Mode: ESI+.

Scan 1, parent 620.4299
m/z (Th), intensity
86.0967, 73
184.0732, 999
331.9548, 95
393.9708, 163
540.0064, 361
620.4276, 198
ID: PC 24:1, C32H62NO8P, [M+H]+; phosphatidylcholine by its class-specific fragments. Sum composition; the individual chains are not resolved. Eluted at 24.0 min.
Annotated peaks: 86.0967 = C5H12N+; 620.4276 = C32H63NO8P+ (precursor)

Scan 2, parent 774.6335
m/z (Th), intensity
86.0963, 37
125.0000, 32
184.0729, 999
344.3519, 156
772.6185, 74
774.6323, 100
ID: Level 3: PC O-36:1 | C44H88NO7P | [M+H]+. Sum composition; the individual chains are not resolved. Eluted at 18.3 min.
Annotated peaks: 344.3519 = C21H46NO2+; 774.6323 = C44H89NO7P+ (precursor)

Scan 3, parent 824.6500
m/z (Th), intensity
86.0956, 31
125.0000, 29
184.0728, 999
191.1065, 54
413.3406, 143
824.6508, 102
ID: [M+H]+ of PC O-40:4, C48H90NO7P (rule-based lipid annotation). Only the total of carbons and double bonds is known. Eluted at 17.5 min.
Annotated peaks: 191.1065 = C12H15O2+; 413.3406 = C28H45O2+; 824.6508 = C48H91NO7P+ (precursor)

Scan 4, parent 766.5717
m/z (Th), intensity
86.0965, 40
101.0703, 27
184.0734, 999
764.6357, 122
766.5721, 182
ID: Ion formula C44H81NO7P+; adduct and structure open. Likely class: Glycerophospholipids. Eluted at 22.5 min.
Annotated peaks: 86.0965 = C5H12N+; 766.5721 = C44H81NO7P+ (precursor)

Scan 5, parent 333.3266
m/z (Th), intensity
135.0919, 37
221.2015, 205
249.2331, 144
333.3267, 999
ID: Ion formula C22H41N2+; adduct and structure open. Eluted at 19.9 min.
Annotated peaks: 135.0919 = C8H11N2+; 221.2015 = C14H25N2+; 249.2331 = C16H29N2+ (C6H12 lost); 333.3267 = C22H41N2+ (precursor)

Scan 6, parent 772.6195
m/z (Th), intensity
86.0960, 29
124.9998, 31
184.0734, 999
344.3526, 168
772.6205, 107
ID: C44H87NO7P+; most likely C44H86NO7P as [M+H]+. No structure assigned. Likely class: Glycerophospholipids. Eluted at 18.3 min.
Annotated peaks: 344.3526 = C21H46NO2+; 772.6205 = C44H87NO7P+ (precursor)

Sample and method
Organism or sample type: Orbicella faveolata
Mass spectrometer: impact II
Preparation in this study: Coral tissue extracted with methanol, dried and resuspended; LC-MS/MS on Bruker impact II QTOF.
Run details: health: SCTLD present; time: Fall; material: coral tissue extract; setting: Sand
Data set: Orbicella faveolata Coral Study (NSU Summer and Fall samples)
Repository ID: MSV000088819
